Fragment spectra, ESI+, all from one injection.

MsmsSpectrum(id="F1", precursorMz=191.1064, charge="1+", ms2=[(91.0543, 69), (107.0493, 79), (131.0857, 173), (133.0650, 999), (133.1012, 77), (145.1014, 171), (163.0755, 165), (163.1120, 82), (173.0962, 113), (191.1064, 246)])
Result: Composition C12H15O2+; not identified further. It comes off at 153 s.
Annotated peaks: m/z 191.1064 C12H15O2+ (precursor); m/z 173.0962 C12H13O+; m/z 163.1120 C11H15O+; m/z 163.0755 C10H11O2+; m/z 145.1014 C11H13+; m/z 133.1012 C10H13+; m/z 133.0650 C9H9O+; m/z 131.0857 C10H11+; m/z 107.0493 C7H7O+; m/z 91.0543 C7H7+

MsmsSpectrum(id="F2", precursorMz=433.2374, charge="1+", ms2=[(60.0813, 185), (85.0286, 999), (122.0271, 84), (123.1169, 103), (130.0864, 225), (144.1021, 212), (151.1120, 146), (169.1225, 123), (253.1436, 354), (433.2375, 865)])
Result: C20H37N2O6S+; most likely C20H36N2O6S as [M+H]+. No structure assigned. It comes off at 154 s.
Ranked candidates for C20H36N2O6S [M+H]+: CCCCCC=CC(CC(=O)OC(CC(=O)[O-])C[N+](C)(C)C)SCC(N)C(=O)O (in silico) (0.14); CCCCCC=CC(CC(=O)OC(CCC(=O)[O-])[N+](C)(C)C)SCC(N)C(=O)O (in silico) (0.03); none of these (0.83)
Annotated peaks: m/z 433.2375 C20H37N2O6S+ (precursor); m/z 253.1436 C14H21O4+; m/z 169.1225 C10H17O2+; m/z 151.1120 C10H15O+; m/z 144.1021 C7H14NO2+; m/z 130.0864 C6H12NO2+; m/z 123.1169 C9H15+; m/z 122.0271 C3H8NO2S+; m/z 85.0286 C4H5O2+; m/z 60.0813 C3H10N+

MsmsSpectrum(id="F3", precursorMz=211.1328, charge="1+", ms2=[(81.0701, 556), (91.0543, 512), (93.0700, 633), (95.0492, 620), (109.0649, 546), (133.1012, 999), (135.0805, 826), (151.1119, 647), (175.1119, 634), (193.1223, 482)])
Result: C12H19O3+; most likely C12H18O3 as [M+H]+. No structure assigned. It comes off at 155 s.
Annotated peaks: m/z 193.1223 C12H17O2+; m/z 175.1119 C12H15O+; m/z 151.1119 C10H15O+; m/z 135.0805 C9H11O+; m/z 133.1012 C10H13+; m/z 109.0649 C7H9O+; m/z 95.0492 C6H7O+; m/z 93.0700 C7H9+; m/z 91.0543 C7H7+; m/z 81.0701 C6H9+

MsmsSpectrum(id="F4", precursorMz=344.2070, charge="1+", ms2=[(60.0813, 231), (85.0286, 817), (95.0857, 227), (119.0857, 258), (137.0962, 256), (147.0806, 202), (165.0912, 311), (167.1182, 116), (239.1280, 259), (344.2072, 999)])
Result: Level 3: CAR 10:2;O2 | C17H29NO6 | [M+H]+. It comes off at 153 s.
Annotated peaks: m/z 344.2072 C17H30NO6+ (precursor); m/z 239.1280 C13H19O4+; m/z 165.0912 C10H13O2+; m/z 147.0806 C10H11O+; m/z 137.0962 C9H13O+; m/z 119.0857 C9H11+; m/z 95.0857 C7H11+; m/z 85.0286 C4H5O2+; m/z 60.0813 C3H10N+

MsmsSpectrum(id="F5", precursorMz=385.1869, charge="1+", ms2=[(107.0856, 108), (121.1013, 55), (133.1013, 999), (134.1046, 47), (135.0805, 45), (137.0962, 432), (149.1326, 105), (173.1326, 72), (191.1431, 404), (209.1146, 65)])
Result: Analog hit: a known compound | CC(=O)CCC1=C(C)C(OC2OC(CO)C(O)C(O)C2O)C(O)CC1(C)C | [M+H-H2O]+ | delta +13.9793 | +O -H2. 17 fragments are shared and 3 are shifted. Ion formula C19H29O8+. The formula is firmer than the structure. It comes off at 156 s.
Annotated peaks: m/z 191.1431 C13H19O+; m/z 173.1326 C13H17+; m/z 149.1326 C11H17+; m/z 137.0962 C9H13O+; m/z 135.0805 C9H11O+; m/z 133.1013 C10H13+; m/z 121.1013 C9H13+; m/z 107.0856 C8H11+

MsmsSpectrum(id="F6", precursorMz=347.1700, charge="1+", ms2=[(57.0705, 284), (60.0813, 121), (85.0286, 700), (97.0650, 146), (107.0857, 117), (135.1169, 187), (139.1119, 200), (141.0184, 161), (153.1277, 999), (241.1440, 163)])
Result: Composition C16H27O8+; not identified further. It comes off at 154 s.
Annotated peaks: m/z 241.1440 C13H21O4+; m/z 153.1277 C10H17O+; m/z 141.0184 C6H5O4+; m/z 139.1119 C9H15O+; m/z 135.1169 C10H15+; m/z 107.0857 C8H11+; m/z 97.0650 C6H9O+; m/z 85.0286 C4H5O2+; m/z 57.0705 C4H9+

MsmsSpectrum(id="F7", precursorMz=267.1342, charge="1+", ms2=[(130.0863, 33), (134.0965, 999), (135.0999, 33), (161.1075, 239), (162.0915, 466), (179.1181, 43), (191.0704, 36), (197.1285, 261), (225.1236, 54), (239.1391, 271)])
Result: C13H19N2O4+; most likely C13H18N2O4 as [M+H]+. No structure assigned. Likely class: Carboxylic acids and derivatives. It comes off at 152 s.
Ranked candidates for C13H18N2O4 [M+H]+: CC(=O)NC(CCCCn1cccc1C=O)C(=O)O (in silico) (0.19); none of these (0.81)
Annotated peaks: m/z 239.1391 C12H19N2O3+; m/z 225.1236 C11H17N2O3+; m/z 197.1285 C10H17N2O2+; m/z 179.1181 C10H15N2O+; m/z 162.0915 C10H12NO+; m/z 161.1075 C10H13N2+; m/z 134.0965 C9H12N+

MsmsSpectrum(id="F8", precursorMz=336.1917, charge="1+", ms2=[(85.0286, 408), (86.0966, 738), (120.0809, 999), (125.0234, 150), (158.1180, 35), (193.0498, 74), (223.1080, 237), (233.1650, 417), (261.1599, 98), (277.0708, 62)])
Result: C17H26N3O4+; most likely C17H25N3O4 as [M+H]+. No structure assigned. Likely class: Polypeptides. It comes off at 156 s.
Ranked candidates for C17H25N3O4 [M+H]+: Ile-Phe-Gly, CCC(C)C(N)C(=O)NC(Cc1ccccc1)C(=O)NCC(=O)O (0.48); none of these (0.52)
Annotated peaks: m/z 261.1599 C15H21N2O2+; m/z 233.1650 C14H21N2O+; m/z 223.1080 C11H15N2O3+; m/z 193.0498 C10H9O4+; m/z 125.0234 C6H5O3+; m/z 120.0809 C8H10N+; m/z 86.0966 C5H12N+; m/z 85.0286 C4H5O2+

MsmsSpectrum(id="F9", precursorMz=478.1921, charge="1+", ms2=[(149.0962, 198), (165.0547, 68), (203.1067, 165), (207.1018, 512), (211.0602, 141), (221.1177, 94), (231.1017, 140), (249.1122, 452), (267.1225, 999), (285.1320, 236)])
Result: C20H32NO12+; most likely C20H28O12 as [M+NH4]+. No structure assigned. It comes off at 156 s.
Annotated peaks: m/z 267.1225 C14H19O5+; m/z 249.1122 C14H17O4+; m/z 231.1017 C14H15O3+; m/z 221.1177 C13H17O3+; m/z 211.0602 C10H11O5+; m/z 207.1018 C12H15O3+; m/z 203.1067 C13H15O2+; m/z 165.0547 C9H9O3+; m/z 149.0962 C10H13O+

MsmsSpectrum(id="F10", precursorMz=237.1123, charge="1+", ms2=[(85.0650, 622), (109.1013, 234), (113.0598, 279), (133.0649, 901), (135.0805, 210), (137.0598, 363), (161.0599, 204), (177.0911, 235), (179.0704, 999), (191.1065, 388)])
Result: C13H17O4+; most likely C13H16O4 as [M+H]+. No structure assigned. It comes off at 152 s.
Annotated peaks: m/z 191.1065 C12H15O2+; m/z 179.0704 C10H11O3+; m/z 177.0911 C11H13O2+; m/z 161.0599 C10H9O2+; m/z 137.0598 C8H9O2+; m/z 135.0805 C9H11O+; m/z 133.0649 C9H9O+; m/z 113.0598 C6H9O2+; m/z 109.1013 C8H13+; m/z 85.0650 C5H9O+

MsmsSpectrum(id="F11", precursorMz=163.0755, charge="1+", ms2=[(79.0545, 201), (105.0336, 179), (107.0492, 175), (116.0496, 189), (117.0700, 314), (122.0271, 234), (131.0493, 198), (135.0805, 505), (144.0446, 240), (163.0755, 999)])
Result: Composition C10H11O2+; not identified further. It comes off at 155 s.
Annotated peaks: m/z 163.0755 C10H11O2+ (precursor); m/z 135.0805 C9H11O+; m/z 131.0493 C9H7O+; m/z 117.0700 C9H9+; m/z 107.0492 C7H7O+; m/z 105.0336 C7H5O+; m/z 79.0545 C6H7+

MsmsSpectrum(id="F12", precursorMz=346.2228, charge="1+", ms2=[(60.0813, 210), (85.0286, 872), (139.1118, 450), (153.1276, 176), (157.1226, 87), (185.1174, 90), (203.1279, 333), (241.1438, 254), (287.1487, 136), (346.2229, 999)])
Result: Fragments are those of a acylcarnitine. Mass fits CAR 10:1;O2, C17H31NO6, as [M+H]+. It comes off at 155 s.
Annotated peaks: m/z 346.2229 C17H32NO6+ (precursor); m/z 287.1487 C14H23O6+; m/z 241.1438 C13H21O4+; m/z 203.1279 C10H19O4+; m/z 185.1174 C10H17O3+; m/z 157.1226 C9H17O2+; m/z 153.1276 C10H17O+; m/z 139.1118 C9H15O+; m/z 85.0286 C4H5O2+; m/z 60.0813 C3H10N+

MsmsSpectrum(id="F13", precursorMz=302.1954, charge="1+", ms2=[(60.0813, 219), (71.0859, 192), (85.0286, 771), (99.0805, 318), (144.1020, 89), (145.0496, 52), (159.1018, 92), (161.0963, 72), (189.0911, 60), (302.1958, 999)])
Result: CAR 8:1;O, C15H27NO5, [M+H]+; acylcarnitine by its class-specific fragments. It comes off at 157 s.
Annotated peaks: m/z 302.1958 C15H28NO5+ (precursor); m/z 189.0911 C12H13O2+; m/z 161.0963 C11H13O+; m/z 159.1018 C8H15O3+; m/z 145.0496 C6H9O4+; m/z 144.1020 C7H14NO2+; m/z 99.0805 C6H11O+; m/z 85.0286 C4H5O2+; m/z 71.0859 C5H11+; m/z 60.0813 C3H10N+

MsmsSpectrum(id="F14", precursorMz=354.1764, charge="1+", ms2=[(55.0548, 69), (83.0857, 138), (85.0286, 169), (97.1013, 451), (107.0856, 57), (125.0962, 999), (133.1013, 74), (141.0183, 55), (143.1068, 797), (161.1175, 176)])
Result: C14H28NO9+; most likely C14H24O9 as [M+NH4]+. No structure assigned. It comes off at 152 s.
Annotated peaks: m/z 161.1175 C8H17O3+; m/z 143.1068 C8H15O2+; m/z 141.0183 C6H5O4+; m/z 133.1013 C10H13+; m/z 125.0962 C8H13O+; m/z 107.0856 C8H11+; m/z 97.1013 C7H13+; m/z 85.0286 C4H5O2+; m/z 83.0857 C6H11+; m/z 55.0548 C4H7+

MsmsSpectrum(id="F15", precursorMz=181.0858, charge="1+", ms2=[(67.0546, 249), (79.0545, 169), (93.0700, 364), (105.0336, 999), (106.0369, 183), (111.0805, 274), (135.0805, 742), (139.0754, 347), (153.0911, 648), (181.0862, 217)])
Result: Composition C10H13O3+; not identified further. It comes off at 153 s.
Annotated peaks: m/z 181.0862 C10H13O3+ (precursor); m/z 153.0911 C9H13O2+; m/z 139.0754 C8H11O2+; m/z 135.0805 C9H11O+; m/z 111.0805 C7H11O+; m/z 105.0336 C7H5O+; m/z 93.0700 C7H9+; m/z 79.0545 C6H7+; m/z 67.0546 C5H7+

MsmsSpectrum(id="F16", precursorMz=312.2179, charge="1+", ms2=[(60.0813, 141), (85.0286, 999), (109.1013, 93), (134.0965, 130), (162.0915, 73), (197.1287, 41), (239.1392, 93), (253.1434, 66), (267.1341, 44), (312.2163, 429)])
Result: acylcarnitine; CAR 10:2; C17H29NO4; [M+H]+. The chain is known only by its carbons and double bonds. It comes off at 153 s.
Annotated peaks: m/z 312.2163 C17H30NO4+ (precursor); m/z 253.1434 C14H21O4+; m/z 162.0915 C10H12NO+; m/z 134.0965 C9H12N+; m/z 109.1013 C8H13+; m/z 85.0286 C4H5O2+; m/z 60.0813 C3H10N+

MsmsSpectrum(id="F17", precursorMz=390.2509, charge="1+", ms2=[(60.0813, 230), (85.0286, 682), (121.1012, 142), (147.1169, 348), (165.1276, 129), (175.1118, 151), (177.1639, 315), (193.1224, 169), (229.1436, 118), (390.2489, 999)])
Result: C19H36NO7+; most likely C19H35NO7 as [M+H]+. No structure assigned. It comes off at 156 s.
Annotated peaks: m/z 390.2489 C19H36NO7+ (precursor); m/z 229.1436 C12H21O4+; m/z 193.1224 C12H17O2+; m/z 177.1639 C13H21+; m/z 175.1118 C12H15O+; m/z 165.1276 C11H17O+; m/z 147.1169 C11H15+; m/z 121.1012 C9H13+; m/z 85.0286 C4H5O2+; m/z 60.0813 C3H10N+

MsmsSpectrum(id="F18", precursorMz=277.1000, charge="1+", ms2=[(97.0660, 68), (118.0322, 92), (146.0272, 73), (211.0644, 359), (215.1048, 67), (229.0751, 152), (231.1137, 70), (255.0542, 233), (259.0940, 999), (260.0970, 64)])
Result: Unassigned. It comes off at 154 s.

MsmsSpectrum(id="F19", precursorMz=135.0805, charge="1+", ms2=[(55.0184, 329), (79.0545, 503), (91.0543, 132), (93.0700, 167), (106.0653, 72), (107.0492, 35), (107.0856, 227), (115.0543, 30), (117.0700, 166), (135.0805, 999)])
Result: Composition C9H11O+; not identified further. It comes off at 154 s.
Annotated peaks: m/z 135.0805 C9H11O+ (precursor); m/z 117.0700 C9H9+; m/z 107.0856 C8H11+; m/z 107.0492 C7H7O+; m/z 93.0700 C7H9+; m/z 91.0543 C7H7+; m/z 79.0545 C6H7+; m/z 55.0184 C3H3O+

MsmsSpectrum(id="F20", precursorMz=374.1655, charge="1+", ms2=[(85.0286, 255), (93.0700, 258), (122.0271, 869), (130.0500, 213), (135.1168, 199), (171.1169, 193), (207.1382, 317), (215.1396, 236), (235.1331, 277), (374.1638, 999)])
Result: Composition C17H28NO6S+; not identified further. Likely class: Carboxylic acids and derivatives. It comes off at 152 s.
Annotated peaks: m/z 374.1638 C17H28NO6S+ (precursor); m/z 235.1331 C14H19O3+; m/z 207.1382 C13H19O2+; m/z 171.1169 C13H15+; m/z 135.1168 C10H15+; m/z 130.0500 C5H8NO3+; m/z 122.0271 C3H8NO2S+; m/z 93.0700 C7H9+; m/z 85.0286 C4H5O2+

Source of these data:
Source: Homo sapiens
Instrument: Q Exactive
Extract: methanol
Clinical group: healthy
Method: C18 positive ESI, Q Exactive
Material: urine
Dataset: Amerindians UrbanizationGradient
Repository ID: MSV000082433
